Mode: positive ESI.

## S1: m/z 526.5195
Dominant	60.0447 [C2H6NO+] 526.5193 [precursor] 300.2899 [C18H38NO2+]
Intermediate	341.3051 [C21H41O3+] 282.2791 [C18H36NO+] 270.2794 [C17H36NO+] 88.0394 [C3H6NO2+] 57.0702 [C4H9+] 98.9842
Minor	95.0856 [C7H11+] 71.0857 [C5H11+] 81.0700 [C6H9+] 56.0499 [C3H6N+] 106.0501 [C3H8NO3+] 55.0546 [C4H7+] 67.0544 [C5H7+] 69.0700 [C5H9+] 155.0105
Assignment: Level 4: C33H67NO3 | [M+H]+. Retention time: 3.5 min.

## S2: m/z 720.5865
Dominant	184.0735 [C5H15NO4P+] 59.0495 [C3H7O+]
Intermediate	86.0965 [C5H12N+] 124.9999 [C2H6O4P+]
Minor	60.0811 [C3H10N+] 57.0339 [C3H5O+] 117.0911 [C6H13O2+] 115.0756 87.0441 175.1331 98.9842 104.1070 71.0732 99.0804 233.1750
Assignment: Ion formula C40H83NO7P+; adduct and structure open. Likely class: Glycerophospholipids. Estimated probability 1.00. Retention time: 4.5 min.

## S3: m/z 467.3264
Dominant	188.0707 [C11H10NO2+] 146.0600 [C9H8NO+] 205.0972 [C11H13N2O2+] 159.0917 [C10H11N2+]
Intermediate	132.0808 [C9H10N+] 118.0651 [C8H8N+] 130.0652 [C9H8N+] 144.0808 [C10H10N+]
Minor	421.3215 [C28H41N2O+ (CH2O2 lost)] 467.3270 [precursor] 81.0699 [C6H9+] 170.0600 [C11H8NO+] 67.0544 [C5H7+] 95.0855 [C7H11+] 133.1013 142.0653 313.2737 91.0543
Assignment: Ion C29H43N2O3+, likely [M+H]+ of C29H42N2O3; structure open. Likely class: Carboxylic acids and derivatives. Estimated probability 0.98. Retention time: 3.2 min.

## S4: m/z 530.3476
Dominant	133.1013 [C10H13+]
Intermediate	149.0962 [C10H13O+] 91.0543 [C7H7+] 189.1122 [C9H17O4+] 171.1017 [C9H15O3+] 57.0702 [C4H9+]
Minor	85.0649 [C5H9O+] 127.0754 [C7H11O2+] 485.2900 [C29H41O6+ (C2H7N lost)] 111.0805 [C7H11O+] 153.0911 [C9H13O2+] 81.0699 [C6H9+] 69.0700 [C5H9+] 337.2015 [C19H29O5+] 79.0543 [C6H7+] 105.0699 [C8H9+] 69.0337 85.0284
Assignment: Ion formula C31H48NO6+; adduct and structure open. Estimated probability 0.97. Retention time: 3.2 min.

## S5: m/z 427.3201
Dominant	151.0753 [C9H11O2+]
Intermediate	191.1067 [C12H15O2+] 205.1223 [C13H17O2+] 95.0855 [C7H11+] 165.0910 [C10H13O2+] 81.0699 [C6H9+] 109.1012 [C8H13+]
Minor	149.0961 [C10H13O+] 135.1168 [C10H15+] 107.0855 [C8H11+] 123.0804 [C8H11O+] 69.0700 [C5H9+] 93.0699 [C7H9+] 67.0543 [C5H7+] 177.0910 [C11H13O2+] 121.1011 [C9H13+] 105.0699 [C8H9+] 123.1168 [C9H15+]
Assignment: Ion formula C28H43O3+; adduct and structure open. Likely class: Prenol lipids. Estimated probability 1.00. Retention time: 3.1 min.
Candidates for C28H42O3 [M+H]+, with the chance of each: 13'-Hydroxy-gamma-tocotrienol, CC(=CCCC(C)=CCCC(C)=CCCC1(C)CCc2cc(O)c(C)c(C)c2O1)CO, p=0.17; none of these, p=0.83

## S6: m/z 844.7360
Dominant	67.0544 [C5H7+] 81.0699 [C6H9+] 547.4730 [C35H63O4+] 95.0856 [C7H11+] 59.0494 [C3H7O+] 599.5044 [C39H67O4+] 93.0699 [C7H9+] 79.0542 [C6H7+] 573.4869 [C37H65O4+]
Intermediate	69.0700 [C5H9+] 109.1012 [C8H13+] 184.0736 83.0856 [C6H11+] 121.1011 [C9H13+] 549.4866 [C35H65O4+] 91.0541 [C7H7+] 571.4692 107.0855 [C8H11+]
Assignment: Level 3: TG 50:4 | C53H94O6 | [M+NH4]+. Retention time: 5.3 min.

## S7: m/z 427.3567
Dominant	165.0911 [C10H13O2+] 69.0700 [C5H9+]
Intermediate	427.3596 [precursor] 205.1225 [C13H17O2+] 81.0700 [C6H9+] 95.0856 [C7H11+] 83.0856 [C6H11+] 55.0546 [C4H7+] 149.0962 [C10H13O+]
Minor	109.1012 [C8H13+] 137.0963 [C9H13O+] 191.1068 [C12H15O2+] 151.0754 [C9H11O2+] 163.1118 [C11H15O+] 57.0702 [C4H9+] 97.1012 [C7H13+] 203.1068 [C13H15O2+] 177.0911 [C11H13O2+]
Assignment: Ion formula C29H47O2+; adduct and structure open. Likely class: Prenol lipids. Estimated probability 0.99. Retention time: 3.3 min.

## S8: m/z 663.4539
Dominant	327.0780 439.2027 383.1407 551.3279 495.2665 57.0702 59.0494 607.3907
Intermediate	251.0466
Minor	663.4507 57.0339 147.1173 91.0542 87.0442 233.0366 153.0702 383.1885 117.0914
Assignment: No annotation. Retention time: 4.8 min.

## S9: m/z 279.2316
Dominant	81.0699 [C6H9+] 67.0544 [C5H7+] 95.0855 [C7H11+] 279.2321 [precursor] 149.0234 219.0571 109.1012 [C8H13+]
Intermediate	71.0857 [C5H11+] 79.0543 [C6H7+] 93.0700 [C7H9+] 123.1170 [C9H15+] 69.0700 [C5H9+] 121.1016 [C9H13+] 107.0857 [C8H11+] 55.0545 [C4H7+] 137.1328 [C10H17+] 135.1169 [C10H15+]
Minor	57.0702 [C4H9+]
Assignment: Ion formula C18H31O2+; adduct and structure open. Likely class: Fatty Acyls. Estimated probability 1.00. Retention time: 4.4 min.

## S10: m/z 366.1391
Dominant	138.0551 [C7H8NO2+] 186.0762 [C8H12NO4+] 204.0869 [C8H14NO5+] 144.0657 [C6H10NO3+] 126.0550 [C6H8NO2+] 96.0446 [C5H6NO+]
Intermediate	84.0444 [C4H6NO+] 60.0447 [C2H6NO+] 98.0602 [C5H8NO+] 184.0735 [C9H12O4+•] 168.0659 [C8H10NO3+] 85.0285 [C4H5O2+] 366.1391 [precursor] 61.0287 [C2H5O2+] 97.0285 [C5H5O2+] 264.2690 57.0702 [C4H9+] 284.2945
Assignment: Ion formula C14H24NO10+; adduct and structure open. Likely class: Organooxygen compounds. Estimated probability 1.00. Retention time: 3.7 min.

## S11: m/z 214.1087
Dominant	214.1086 [precursor] 173.0823 [C9H9N4+ (C2H3N lost)]
Intermediate	70.0650 [C4H8N+] 174.0899 [C9H10N4+•] 132.0556 [C7H6N3+ (C4H6N2 lost)] 95.0855 187.0967
Minor	146.0716 [C8H8N3+ (C3H4N2 lost)] 81.0699 [C6H9+] 72.0808 134.0710 [C7H8N3+ (C4H4N2 lost)] 81.0449 [C4H5N2+] 105.0443 [C6H5N2+] 84.0808 191.1461 95.0601 [C5H7N2+] 196.1323 93.0451 [C5H5N2+]
Assignment: Best ion formula, uncertain: C11H12N5+. Estimated probability 0.80. Retention time: 4.8 min.

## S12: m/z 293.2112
Dominant	277.2161 67.0544 [C5H7+] 81.0700 [C6H9+] 93.0699 [C7H9+] 95.0856 [C7H11+] 79.0543 [C6H7+] 55.0546 [C4H7+]
Intermediate	71.0856 [C5H11+] 69.0700 [C5H9+] 107.0855 [C8H11+] 123.0441 [C7H7O2+] 151.1118 [C10H15O+] 121.1012 [C9H13+] 91.0543 [C7H7+] 179.1433 [C12H19O+] 105.0700 [C8H9+] 109.1012 [C8H13+] 81.0335 [C5H5O+]
Assignment: Precursor ion composition C18H29O3+; no structure assigned. Retention time: 3.4 min.

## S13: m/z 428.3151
Dominant	120.0809 [C8H10N+] 165.0911 [C10H13O2+] 166.0844
Intermediate	85.0285 [C4H5O2+] 69.0701 [C5H9+] 81.0700 [C6H9+] 67.0544 [C5H7+] 95.0856 [C7H11+]
Minor	55.0546 [C4H7+] 93.0699 [C7H9+] 83.0854 [C6H11+] 109.1012 [C8H13+] 166.0976 121.1013 [C9H13+] 79.0543 [C6H7+] 57.0702 [C4H9+] 107.0853 [C8H11+] 149.0963 [C10H13O+]
Assignment: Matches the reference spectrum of FA 18:2 amide of phenylalanine: C27H41NO3, ion [M+H]+. Retention time: 3.3 min.

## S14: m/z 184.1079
Dominant	97.0761 [C5H9N2+ (C3H5NO2 lost)] 138.1024 [C7H12N3+ (CH2O2 lost)] 70.0653 [C4H8N+] 142.0502 72.0808 [C4H10N+] 86.0964 [C5H12N+ (C3H2N2O2 lost)] 139.0863 [C7H11N2O+ (CH3NO lost)] 56.0497 [C3H6N+]
Intermediate	114.1024 [C5H12N3+ (C3H2O2 lost)] 138.1275 84.0807 [C5H10N+] 82.0652 [C5H8N+] 109.0761 [C6H9N2+ (C2H5NO2 lost)] 112.0871 [C5H10N3+ (C3H4O2 lost)] 84.0444 [C4H6NO+] 111.0917 [C6H11N2+ (C2H3NO2 lost)] 138.0920 113.1075 [C6H13N2+ (C2HNO2 lost)]
Assignment: Ion C8H14N3O2+, likely [M+H]+ of C8H13N3O2; structure open. Estimated probability 0.73. Retention time: 5.1 min.
Candidates for C8H13N3O2 [M+H]+, with the chance of each: 2-(dimethylamino)-3-(1H-imidazol-5-yl)propanoic acid, CN(C)C(Cc1cnc[nH]1)C(=O)O, p=0.06; 2-[2-(1H-imidazol-5-yl)ethylamino]propanoic acid, CC(NCCc1cnc[nH]1)C(=O)O, p=0.04; none of these, p=0.90

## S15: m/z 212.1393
Dominant	81.0448 [C4H5N2+] 212.1406 [precursor] 86.0966 [C5H12N+] 138.0555 [C7H8NO2+ (C3H10N2 lost)] 184.0973 70.0652 [C4H8N+] 166.1344 [C9H16N3+ (CH2O2 lost)] 195.0770
Intermediate	125.1074 [C7H13N2+ (C3H5NO2 lost)] 114.0663 [C4H8N3O+ (C6H10O lost)] 98.0716 [C4H8N3+] 125.0712 [C6H9N2O+ (C4H9NO lost)] 110.0600 [C6H8NO+] 69.0700 [C5H9+] 55.0545 [C4H7+] 167.0816 [C8H11N2O2+ (C2H7N lost)] 95.0604 [C5H7N2+] 69.0447 [C3H5N2+]
Assignment: Ion C10H18N3O2+, likely [M+H]+ of C10H17N3O2; structure open. Likely class: Carboxylic acids and derivatives. Estimated probability 0.90. Retention time: 4.9 min.

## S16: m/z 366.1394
Dominant	186.0762 [C8H12NO4+] 138.0550 [C7H8NO2+] 144.0656 [C6H10NO3+] 204.0867 [C8H14NO5+] 126.0550 [C6H8NO2+] 60.0447 [C2H6NO+]
Intermediate	96.0444 [C5H6NO+] 98.0601 [C5H8NO+] 84.0444 [C4H6NO+] 366.1385 [precursor] 168.0655 [C8H10NO3+] 97.0285 [C5H5O2+] 61.0287 [C2H5O2+] 85.0284 [C4H5O2+]
Minor	127.0390 [C6H7O3+] 91.0389 [C3H7O3+] 109.0285 [C6H5O2+] 108.0445 [C6H6NO+]
Assignment: Ion formula C14H24NO10+; adduct and structure open. Likely class: Organooxygen compounds. Estimated probability 1.00. Retention time: 3.3 min.

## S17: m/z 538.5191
Dominant	264.2686 [C18H34N+]
Intermediate	82.0651 [C5H8N+] 282.2772
Minor	520.5090 283.2828 252.2688 [C17H34N+] 67.0543 [C5H7+] 96.0808 148.0038 79.0543 81.0699 [C6H9+] 56.0497 [C3H6N+] 93.0698 [C7H9+] 57.0700 [C4H9+] 55.0545 69.0698 95.0855 [C7H11+] 502.4973
Assignment: Lipid Cer 18:1;O2/16:0 (C34H67NO3, [M+H]+), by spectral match. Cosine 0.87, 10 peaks. Retention time: 4.2 min.

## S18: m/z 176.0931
Dominant	176.0932 [precursor] 134.0713 [C7H8N3+ (CH2N2 lost)] 135.0666 [C6H7N4+ (C2H3N lost)] 136.0744 [C6H8N4+•] 135.0790 [C7H9N3+•] 82.0526 130.0651 149.0819 [C7H9N4+ (HCN lost)] 93.0447 [C5H5N2+ (C3H5N3 lost)]
Intermediate	95.0603 [C5H7N2+ (C3H3N3 lost)] 108.0557 [C5H6N3+ (C3H4N2 lost)] 94.0524 [C5H6N2+•] 105.0700 67.0291 [C3H3N2+] 118.0862 120.0808 68.0497 [C4H6N+] 94.0401 [C4H4N3+ (C4H6N2 lost)]
Assignment: Ion formula C8H10N5+; adduct and structure open. Estimated probability 0.90. Retention time: 4.5 min.

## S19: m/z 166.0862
Dominant	120.0808 [C8H10N+ (CH2O2 lost)]
Intermediate	124.0870
Minor	103.0543 [C8H7+ (CH5NO2 lost)] 83.0604 166.0857 [precursor] 107.0493 [C7H7O+ (C2H5NO lost)] 125.0822 131.0492 [C9H7O+ (H2O + NH3 lost)] 123.0917 125.0710 107.0602 93.0700 [C7H9+ (C2H3NO2 lost)] 56.0499 70.0652 120.0574 84.0446 148.0871 97.0761
Assignment: C9H11NO2, [M+H]+: Phenylalanine or an isomer (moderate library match). NC(Cc1ccccc1)C(=O)O. Compound class: Organic acids and derivatives / Carboxylic acids and derivatives. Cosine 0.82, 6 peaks. Retention time: 4.4 min.

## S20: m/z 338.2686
Dominant	338.2689 [precursor] 81.0699 [C6H9+] 67.0543 [C5H7+]
Intermediate	95.0855 [C7H11+] 296.2583 [C18H34NO2+ (C2H2O lost)] 100.1120 [C6H14N+] 60.0447 [C2H6NO+]
Minor	109.1012 [C8H13+] 238.1802 [C14H24NO2+] 278.2477 [C18H32NO+ (C2H4O2 lost)] 55.0546 [C4H7+] 93.0699 [C7H9+] 69.0700 [C5H9+] 79.0543 [C6H7+] 279.2317 [C18H31O2+ (C2H5NO lost)] 123.1168 [C9H15+] 107.0855 [C8H11+] 112.1120 [C7H14N+]
Assignment: Ion formula C20H36NO3+; adduct and structure open. Estimated probability 1.00. Retention time: 3.1 min.

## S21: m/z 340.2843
Dominant	340.2845 [precursor]
Intermediate	60.0447 [C2H6NO+] 69.0700 [C5H9+] 298.2740 [C18H36NO2+ (C2H2O lost)] 280.2635 [C18H34NO+ (C2H4O2 lost)] 81.0699 [C6H9+] 55.0546 [C4H7+] 95.0855 [C7H11+] 83.0855 [C6H11+]
Minor	142.1591 [C9H20N+] 67.0544 [C5H7+] 97.1012 [C7H13+] 109.1012 [C8H13+] 93.0699 [C7H9+] 154.1226 [C9H16NO+] 57.0702 [C4H9+] 263.2369 [C18H31O+ (C2H7NO2 lost)] 133.1012 [C10H13+]
Assignment: Ion C20H38NO3+, likely [M+H]+ of C20H37NO3; structure open. Likely class: Fatty Acyls. Estimated probability 0.79. Retention time: 3.2 min.

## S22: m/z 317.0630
Dominant	98.9842 [H4O4P+] 109.0284 [C6H5O2+] 207.0053 [C6H8O6P+]
Intermediate	81.0335 [C5H5O+] 173.0209 [C3H10O6P+] 57.0338 [C3H5O+] 127.0390 [C6H7O3+]
Minor	281.0421 [C9H14O8P+ (2 H2O lost)] 97.0284 [C5H5O2+] 243.0265 [C6H12O8P+ (C3H6O2 lost)] 317.0630 [precursor] 85.0284 [C4H5O2+] 69.0336 [C4H5O+] 171.0053 [C3H8O6P+] 155.0103 [C3H8O5P+] 183.0053 99.0440 53.0389
Assignment: Ion formula C9H18O10P+; adduct and structure open. Estimated probability 1.00. Retention time: 3.2 min.

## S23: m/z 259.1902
Dominant	101.0597 [C5H9O2+] 129.0546 [C6H9O3+] 111.0440 [C6H7O2+] 147.0651 [C6H11O4+] 55.0546 [C4H7+] 57.0702 [C4H9+]
Intermediate	71.0856 [C5H11+] 83.0491 [C5H7O+]
Minor	59.0494 [C3H7O+] 187.0447 84.0807 210.0613 105.0698 86.0965 119.0856 159.1172
Assignment: Ion formula C14H27O4+; adduct and structure open. Likely class: Fatty Acyls. May be an in-source fragment. Estimated probability 1.00. Retention time: 3.6 min.

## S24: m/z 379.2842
Dominant	123.0441 [C7H7O2+] 361.2754
Intermediate	72.0809 67.0544 [C5H7+] 81.0699 [C6H9+]
Minor	95.0855 [C7H11+] 69.0700 [C5H9+] 55.0546 [C4H7+] 57.0702 [C4H9+] 344.2583 109.1013 [C8H13+] 163.0753 [C10H11O2+] 93.0699 [C7H9+] 83.0855 111.0441 149.0597 137.0597 147.0803
Assignment: Ion C23H39O4+, likely [M+H]+ of C23H38O4; structure open. Estimated probability 0.94. Retention time: 3.1 min.
Candidates for C23H38O4 [M+H]+, with the chance of each: 17-(3,5-dihydroxyphenyl)heptadecanoic acid, O=C(O)CCCCCCCCCCCCCCCCc1cc(O)cc(O)c1 (in silico), p=0.11; none of these, p=0.89

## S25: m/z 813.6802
Dominant	184.0734 [C5H15NO4P+] 86.0964 [C5H12N+]
Intermediate	124.9999 [C2H6O4P+] 59.0494 [C3H7O+]
Minor	60.0810 [C3H10N+] 98.9841 [H4O4P+] 71.0730 57.0338 185.0772 87.0442 104.1071 117.0911 207.9986 628.5384 175.1328 81.0699 115.0754
Assignment: [M+H]+ of SM 42:2;O2, C47H93N2O6P. Estimated probability 0.99. Retention time: 4.5 min.

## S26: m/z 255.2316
Dominant	69.0700 [C5H9+] 57.0702 [C4H9+] 55.0546 [C4H7+] 83.0855 [C6H11+] 81.0700 [C6H9+] 219.2111 [C16H27+ (2 H2O lost)] 95.0856 [C7H11+] 93.0699 [C7H9+] 107.0856 [C8H11+] 135.1170 [C10H15+] 71.0857 [C5H11+] 67.0544 [C5H7+] 97.1012 [C7H13+] 121.1012 [C9H13+] 237.2213 149.1326 109.1012 [C8H13+] 97.0649 [C6H9O+]
Assignment: FA 16:1, C16H30O2, [M+H]+ (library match). Belongs to fatty acid. Retention time: 3.2 min.

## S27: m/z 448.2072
Dominant	116.0707 [C5H10NO2+] 120.0809 [C8H10N+] 70.0653 [C4H8N+]
Minor	69.0700 103.0543 85.0284 86.0965 93.0698 151.0754 91.0544 59.0495 67.0543
Assignment: Ion C22H30N3O7+, likely [M+H]+ of C22H29N3O7; structure open. Likely class: Carboxylic acids and derivatives. Estimated probability 0.90. Retention time: 3.4 min.

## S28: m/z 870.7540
Dominant	573.4873 [C37H65O4+] 81.0699 [C6H9+] 67.0544 [C5H7+] 95.0856 [C7H11+] 597.4874 [C39H65O4+] 575.5029 [C37H67O4+] 93.0699 [C7H9+] 599.5045 [C39H67O4+]
Intermediate	79.0543 [C6H7+] 69.0701 [C5H9+] 109.1012 [C8H13+] 91.0543 [C7H7+] 107.0855 [C8H11+] 121.1012 [C9H13+] 261.2216 [C18H29O+] 83.0856 [C6H11+] 71.0856 [C5H11+] 105.0698 [C8H9+]
Assignment: Level 3: TG 52:5 | C55H96O6 | [M+NH4]+. Retention time: 5.3 min.

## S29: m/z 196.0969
Dominant	168.1020 [C9H14NO2+ (CO lost)] 196.0967 [precursor]
Intermediate	108.0444 [C6H6NO+ (C4H8O2 lost)] 154.1232
Minor	137.0962 [C9H13O+ (CHNO2 lost)] 80.0496 [C5H6N+] 109.0648 [C7H9O+ (C3H5NO2 lost)] 150.0913 [C9H12NO+ (CH2O2 lost)] 178.0594 94.0651 [C6H8N+] 105.0700 [C8H9+ (C2H5NO3 lost)] 117.0576 168.0652 [C8H10NO3+ (C2H4 lost)] 70.0650 [C4H8N+] 137.0596 [C8H9O2+ (C2H5NO lost)] 146.0316 79.0540 113.9635
Assignment: Ion C10H14NO3+, likely [M+H]+ of C10H13NO3; structure open. Likely class: Pyridines and derivatives. Estimated probability 0.91. Retention time: 3.6 min.

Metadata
Organism: Mus musculus
Acquired on: Q Exactive
Preparation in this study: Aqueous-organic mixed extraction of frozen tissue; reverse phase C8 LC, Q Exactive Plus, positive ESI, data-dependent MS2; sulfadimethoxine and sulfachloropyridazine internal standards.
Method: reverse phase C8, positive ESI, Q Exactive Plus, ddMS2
Treatment: Trypanosoma cruzi infection
Material: colon contents
Time: 12 days post infection
Study: Mice GIMap Large-Intestine Positive
